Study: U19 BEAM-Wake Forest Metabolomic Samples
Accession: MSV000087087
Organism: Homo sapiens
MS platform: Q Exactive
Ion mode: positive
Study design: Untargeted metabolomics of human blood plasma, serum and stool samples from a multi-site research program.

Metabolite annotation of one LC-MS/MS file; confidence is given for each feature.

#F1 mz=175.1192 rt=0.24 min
strong (>30%): 70.065 [C4H8N+] 175.119 [C6H15N4O2+ (precursor)] 60.056 116.071 [C5H10NO2+ from *CCCC(N)C(=O)O]
medium (5-30%): 130.098 [C5H12N3O+ (loss of CH3NO)] 158.092 [C6H12N3O2+ (loss of NH3)] 134.019 112.087 [C5H10N3+ (loss of CH5NO2)] 72.081 [C4H10N+] 117.055
Assignment: Arginine, C6H14N4O2, [M+H]+, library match (level 2). SMILES N=C(N)NCCCC(N)C(=O)O Isomers are not excluded.

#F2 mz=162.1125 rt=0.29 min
strong (>30%): 162.112 [C7H16NO3+ (precursor)]
medium (5-30%): 103.039 [C4H7O3+ (loss of C3H9N)] 60.081 [C3H10N+] 102.091 [C5H12NO+ (loss of C2H4O2)] 85.029 [C4H5O2+ (loss of C3H11NO)]
weak (<5%): 104.042
Assignment: Ion formula C7H16NO3+; adduct and structure open.

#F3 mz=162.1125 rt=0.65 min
strong (>30%): 162.112 [C7H16NO3+ (precursor)]
medium (5-30%): 103.039 [C4H7O3+ (loss of C3H9N)] 60.081 [C3H10N+] 139.982 85.028 [C4H5O2+ (loss of C3H11NO)] 102.091 [C5H12NO+ (loss of C2H4O2)]
weak (<5%): 116.966 80.945 84.960 72.081 [C4H10N+ (loss of C3H6O3)]
Assignment: Ion formula C7H16NO3+; adduct and structure open.

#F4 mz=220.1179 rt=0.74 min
strong (>30%): 139.076 [C8H11O2+ (loss of CH7NO3)] 167.070 [C9H11O3+ (loss of 2 H2O + NH3)] 185.081 [C9H13O4+ (loss of H2O + NH3)]
medium (5-30%): 121.065 [C8H9O+ (loss of CH9NO4)] 149.060 [C9H9O2+ (loss of H9NO3)] 90.977 125.060 [C7H9O2+ (loss of C2H9NO3)] 111.081 [C7H11O+] 93.070 [C7H9+] 85.028 [C4H5O2+]
Assignment: Likely formula C9H14O5 ([M+NH4]+, ion C9H18NO5+).
Candidates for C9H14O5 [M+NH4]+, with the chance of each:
4-oxononanedioic acid, O=C(O)CCCCC(=O)CCC(=O)O (0.08)
5-oxononanedioic acid, O=C(O)CCCC(=O)CCCC(=O)O (0.05)
not listed (0.87)

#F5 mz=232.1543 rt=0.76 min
strong (>30%): 85.028 [C4H5O2+] 232.154 [C11H22NO4+ (precursor)]
medium (5-30%): 186.113 [C9H16NO3+ (loss of C2H6O)] 102.055 [C4H8NO2+] 173.081 [C8H13O4+ (loss of C3H9N)] 60.081 [C3H10N+] 142.087 [C7H12NO2+ (loss of C4H10O2)] 56.050 [C3H6N+] 140.108 [C8H14NO+ (loss of C3H8O3)] 190.135
Assignment: Fragments are those of a acylcarnitine. Mass fits CAR 4:0, C11H21NO4, as [M+H]+.

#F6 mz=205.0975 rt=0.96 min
strong (>30%): 188.071 [C11H10NO2+ (loss of NH3)] 146.060 [C9H8NO+ (loss of C2H5NO)]
medium (5-30%): 189.074 144.081 [C10H10N+ (loss of CH3NO2)] 118.065 [C8H8N+ (loss of C3H5NO2)] 147.064 159.092 [C10H11N2+ (loss of CH2O2)]
weak (<5%): 170.060 [C11H8NO+ (loss of H2O + NH3)] 132.081 [C9H10N+ (loss of C2H3NO2)]
Assignment: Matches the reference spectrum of Tryptophan. Formula C11H12N2O2, ion [M+H]+, structure O=C(O)C(N)Cc1c[nH]c2ccccc12. The isomer O=C(O)CNCc1c[nH]c2ccccc12 fits about as well.

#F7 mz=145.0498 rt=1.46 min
strong (>30%): 99.044 [C5H7O2+ (loss of CH2O2)] 100.112
medium (5-30%): 127.039 [C6H7O3+ (loss of H2O)] 71.049 [C4H7O+ (loss of C2H2O3)] 84.960 81.034 [C5H5O+ (loss of CH2O2 + H2O)] 122.019 85.028 [C4H5O2+ (loss of C2H4O2)] 145.050 [C6H9O4+ (precursor)] 110.060
Assignment: Ion formula C6H9O4+; adduct and structure open.

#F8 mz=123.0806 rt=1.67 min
strong (>30%): 123.081 [C8H11O+ (precursor)] 95.086 [C7H11+ (loss of CO)] 79.054 [C6H7+ (loss of C2H4O)]
medium (5-30%): 67.055 [C5H7+ (loss of C3H4O)] 81.070 [C6H9+ (loss of C2H2O)] 105.070 [C8H9+ (loss of H2O)] 95.049 [C6H7O+ (loss of C2H4)] 96.044 55.935 112.039
Assignment: Ion formula C8H11O+; adduct and structure open.

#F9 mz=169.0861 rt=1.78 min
strong (>30%): 123.081 [C8H11O+ (loss of CH2O2)] 109.065 [C7H9O+ (loss of C2H4O2)] 95.086 [C7H11+ (loss of C2H2O3)] 81.070 [C6H9+ (loss of C3H4O3)] 128.971 111.044 [C6H7O2+ (loss of C3H6O)] 79.054 [C6H7+ (loss of C3H6O3)] 146.982
medium (5-30%): 151.076 [C9H11O2+ (loss of H2O)] 128.019
Assignment: Ion formula C9H13O3+; adduct and structure open.

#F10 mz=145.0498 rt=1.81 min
strong (>30%): 99.044 [C5H7O2+ (loss of CH2O2)] 100.112
medium (5-30%): 127.039 [C6H7O3+ (loss of H2O)] 71.049 [C4H7O+ (loss of C2H2O3)] 84.960 122.019 145.050 [C6H9O4+ (precursor)] 81.034 [C5H5O+ (loss of CH2O2 + H2O)] 85.029 [C4H5O2+ (loss of C2H4O2)] 121.966
Assignment: Ion formula C6H9O4+; adduct and structure open.

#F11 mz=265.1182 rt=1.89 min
strong (>30%): 130.050 [C5H8NO3+ from *C(CCC(N)=O)C(=O)O]
medium (5-30%): 84.045 [C4H6NO+] 136.076 [C8H10NO+ from *NC(=O)Cc1ccccc1] 147.077 [C5H11N2O3+ from *NC(CCC(N)=O)C(=O)O] 91.054 [C7H7+ benzyl/tropylium] 129.066 [C5H9N2O2+] 131.054 113.964
weak (<5%): 83.061 [C4H7N2+] 144.981
Assignment: [M+H]+ of Phenylacetylglutamine (C13H16N2O4); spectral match. NC(=O)CCC(NC(=O)Cc1ccccc1)C(=O)O

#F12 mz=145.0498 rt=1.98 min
strong (>30%): 99.044 [C5H7O2+ (loss of CH2O2)] 100.112 84.960
medium (5-30%): 71.049 [C4H7O+ (loss of C2H2O3)] 127.039 [C6H7O3+ (loss of H2O)] 81.034 [C5H5O+ (loss of CH2O2 + H2O)] 122.020 121.966 85.028 [C4H5O2+ (loss of C2H4O2)] 145.050 [C6H9O4+ (precursor)]
Assignment: Ion formula C6H9O4+; adduct and structure open.

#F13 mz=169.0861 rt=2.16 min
strong (>30%): 123.081 [C8H11O+ (loss of CH2O2)] 109.065 [C7H9O+ (loss of C2H4O2)] 137.060 [C8H9O2+ (loss of CH4O)] 81.070 [C6H9+ (loss of C3H4O3)] 95.086 [C7H11+ (loss of C2H2O3)] 169.086 [C9H13O3+ (precursor)]
medium (5-30%): 151.076 [C9H11O2+ (loss of H2O)] 111.044 [C6H7O2+ (loss of C3H6O)] 79.054 [C6H7+ (loss of C3H6O3)] 125.060 [C7H9O2+ (loss of C2H4O)]
Assignment: Ion formula C9H13O3+; adduct and structure open.

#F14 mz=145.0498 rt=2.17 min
strong (>30%): 99.044 [C5H7O2+ (loss of CH2O2)] 100.112
medium (5-30%): 71.049 [C4H7O+ (loss of C2H2O3)] 84.960 127.039 [C6H7O3+ (loss of H2O)] 122.019 81.034 [C5H5O+ (loss of CH2O2 + H2O)] 85.029 [C4H5O2+ (loss of C2H4O2)] 121.966 118.968
Assignment: Ion formula C6H9O4+; adduct and structure open.

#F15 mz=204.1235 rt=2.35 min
strong (>30%): 123.081 [C8H11O+ (loss of CH7NO3)] 187.097 [C9H15O4+ (loss of NH3)] 169.086 [C9H13O3+ (loss of H2O + NH3)] 141.091 [C8H13O2+ (loss of CH5NO2)]
medium (5-30%): 151.076 [C9H11O2+ (loss of 2 H2O + NH3)] 81.070 [C6H9+] 95.086 [C7H11+] 109.065 [C7H9O+ (loss of C2H9NO3)] 124.084 79.054 [C6H7+]
Assignment: Likely formula C9H14O4 ([M+NH4]+, ion C9H18NO4+).

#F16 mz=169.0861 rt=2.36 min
strong (>30%): 95.086 [C7H11+ (loss of C2H2O3)] 123.081 [C8H11O+ (loss of CH2O2)] 169.086 [C9H13O3+ (precursor)] 109.065 [C7H9O+ (loss of C2H4O2)] 81.070 [C6H9+ (loss of C3H4O3)] 111.044 [C6H7O2+ (loss of C3H6O)]
medium (5-30%): 79.054 [C6H7+ (loss of C3H6O3)] 151.076 [C9H11O2+ (loss of H2O)] 105.070 [C8H9+ (loss of CH2O2 + H2O)] 127.076 [C7H11O2+ (loss of C2H2O)]
Assignment: Ion formula C9H13O3+; adduct and structure open.

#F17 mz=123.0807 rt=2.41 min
strong (>30%): 123.081 [C8H11O+ (precursor)] 79.018 [C5H3O+ (loss of C3H8)]
medium (5-30%): 70.013 56.965 88.023 95.086 [C7H11+ (loss of CO)] 100.024 67.055 [C5H7+ (loss of C3H4O)] 96.044 112.039
Assignment: Likely formula C8H10O ([M+H]+, ion C8H11O+).

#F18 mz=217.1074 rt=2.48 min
strong (>30%): 149.060 [C9H9O2+ (loss of CH8O3)] 121.065 [C8H9O+ (loss of C2H8O4)] 176.972
medium (5-30%): 80.948 93.070 [C7H9+] 128.951 107.049 [C7H7O+] 79.054 [C6H7+] 200.129 181.086 [C10H13O3+ (loss of 2 H2O)]
Assignment: Likely formula C10H16O5 ([M+H]+, ion C10H17O5+).
Candidates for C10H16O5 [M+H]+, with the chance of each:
COC1=CC(=O)OC(C(O)CC(C)O)C1 (in silico) (0.12)
not listed (0.88)

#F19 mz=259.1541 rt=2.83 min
strong (>30%): 137.060 [C8H9O2+] 173.081 [C8H13O4+ (loss of C5H10O)] 155.070 [C8H11O3+]
medium (5-30%): 109.065 [C7H9O+] 241.143 [C13H21O4+ (loss of H2O)] 81.070 [C6H9+] 127.076 [C7H11O2+] 111.044 [C6H7O2+] 174.085 138.063
Assignment: Ion formula C13H23O5+; adduct and structure open.

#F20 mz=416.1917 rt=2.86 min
strong (>30%): 159.117 [C12H15+]
medium (5-30%): 160.120 363.144 [C19H23O7+ (loss of 2 H2O + NH3)] 119.086 [C9H11+] 141.019 [C6H5O4+] 205.123 [C13H17O2+]
weak (<5%): 364.147
Assignment: Likely formula C19H26O9 ([M+NH4]+, ion C19H30NO9+).

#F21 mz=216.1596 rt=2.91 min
strong (>30%): 198.149 [C11H20NO2+ (loss of H2O)] 151.076
medium (5-30%): 170.118 [C9H16NO2+ (loss of C2H6O)] 124.112 [C8H14N+ (loss of C3H8O3)] 152.107 [C9H14NO+ (loss of C2H8O2)] 123.081 [C8H11O+ (loss of C3H11NO2)] 80.948 199.153 183.102 176.972
Assignment: Likely formula C11H21NO3 ([M+H]+, ion C11H22NO3+).
Candidates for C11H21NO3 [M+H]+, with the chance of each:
9-(ethylamino)-9-oxononanoic acid, CCNC(=O)CCCCCCCC(=O)O (in silico) (0.08)
CN(C)C(=O)CCCCCCCC(=O)O (in silico) (0.04)
not listed (0.88)

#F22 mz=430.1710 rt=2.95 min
strong (>30%): 191.107 [C12H15O2+] 219.102 [C13H15O3+] 173.096 [C12H13O+]
medium (5-30%): 145.101 [C11H13+] 192.110 141.019 [C6H5O4+] 220.105 377.123 [C19H21O8+ (loss of 2 H2O + NH3)]
weak (<5%): 174.100
Assignment: Likely formula C19H24O10 ([M+NH4]+, ion C19H28NO10+).
Candidates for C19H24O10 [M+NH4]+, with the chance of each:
CC(Cc1ccc(C(C)C(=O)OC2OC(C(=O)O)C(O)C(O)C2O)cc1)C(=O)O (0.14)
CC(Cc1ccc(C(C)C(=O)O)cc1)C(=O)OC1OC(C(=O)O)C(O)C(O)C1O (in silico) (0.04)
not listed (0.82)

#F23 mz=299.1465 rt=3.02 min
strong (>30%): 299.147 [C13H24NaO6+ (precursor)] 167.047
medium (5-30%): 253.120 98.984 168.051 255.113 89.060 [C4H9O2+]
weak (<5%): 254.124 259.050 55.935
Assignment: Likely formula C13H24O6 ([M+Na]+, ion C13H24NaO6+). Class: Fatty Acyls. This ion alone may not settle the call.

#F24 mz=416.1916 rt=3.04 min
strong (>30%): 177.128 [C12H17O+] 159.117 [C12H15+] 191.107 [C12H15O2+]
medium (5-30%): 141.019 [C6H5O4+] 219.102 [C13H15O3+] 363.144 [C19H23O7+ (loss of 2 H2O + NH3)] 178.131 173.096 [C12H13O+] 97.029 [C5H5O2+] 145.101 [C11H13+]
Assignment: Likely formula C19H26O9 ([M+NH4]+, ion C19H30NO9+).

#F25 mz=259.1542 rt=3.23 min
strong (>30%): 137.060 [C8H9O2+] 173.081 [C8H13O4+ (loss of C5H10O)] 155.070 [C8H11O3+]
medium (5-30%): 109.065 [C7H9O+] 241.143 [C13H21O4+ (loss of H2O)] 127.076 [C7H11O2+] 111.044 [C6H7O2+] 81.070 [C6H9+] 138.063 174.085
Assignment: Ion formula C13H23O5+; adduct and structure open.

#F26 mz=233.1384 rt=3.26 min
strong (>30%): 215.128 [C11H19O4+ (loss of H2O)] 111.081 [C7H11O+] 97.065 [C6H9O+] 216.131
medium (5-30%): 133.102 [C10H13+] 129.091 [C7H13O2+] 143.071 [C7H11O3+ (loss of C4H10O2)] 151.112 [C10H15O+ (loss of CH6O4)] 83.086 [C6H11+] 69.070 [C5H9+]
Assignment: Likely formula C11H20O5 ([M+H]+, ion C11H21O5+).
Candidates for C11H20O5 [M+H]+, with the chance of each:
8-(3-hydroxypropoxy)-8-oxooctanoic acid, O=C(O)CCCCCCC(=O)OCCCO (0.42)
3-hydroxyundecanedioic acid, O=C(O)CCCCCCCC(O)CC(=O)O (0.05)
not listed (0.53)

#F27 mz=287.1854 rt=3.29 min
strong (>30%): 201.113 [C10H17O4+ (loss of C5H10O)] 85.029 [C4H5O2+] 137.097 [C9H13O+] 269.175 [C15H25O4+ (loss of H2O)] 119.086 [C9H11+]
medium (5-30%): 270.178 229.143 [C12H21O4+ (loss of C3H6O)] 183.102 [C10H15O3+] 147.117 [C11H15+] 95.086 [C7H11+]
Assignment: Likely formula C15H26O5 ([M+H]+, ion C15H27O5+).

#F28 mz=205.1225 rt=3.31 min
strong (>30%): 187.112 [C13H15O+ (loss of H2O)] 205.123 [C13H17O2+ (precursor)] 159.117 [C12H15+ (loss of CH2O2)]
medium (5-30%): 145.101 [C11H13+ (loss of C2H4O2)] 169.102 [C13H13+ (loss of 2 H2O)] 128.951 176.972 189.113 146.961 188.116
Assignment: Ion formula C13H17O2+; adduct and structure open.

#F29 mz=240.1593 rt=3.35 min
strong (>30%): 205.123 [C13H17O2+ (loss of H2O + NH3)] 163.075 [C10H11O2+ (loss of C3H11NO)] 159.117 [C12H15+ (loss of CH7NO3)]
medium (5-30%): 206.126 240.159 [C13H22NO3+ (precursor)] 222.149 [C13H20NO2+ (loss of H2O)] 164.079 160.120
weak (<5%): 107.049 [C7H7O+] 177.091 [C11H13O2+ (loss of C2H9NO)]
Assignment: Ion formula C13H22NO3+; adduct and structure open.

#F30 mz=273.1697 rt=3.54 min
strong (>30%): 123.081 [C8H11O+] 255.159 [C14H23O4+ (loss of H2O)] 187.097 [C9H15O4+ (loss of C5H10O)] 151.076 167.086 169.086 [C9H13O3+]
medium (5-30%): 141.091 [C8H13O2+] 95.086 [C7H11+] 168.089 81.070 [C6H9+]
Assignment: Ion formula C14H25O5+; adduct and structure open.
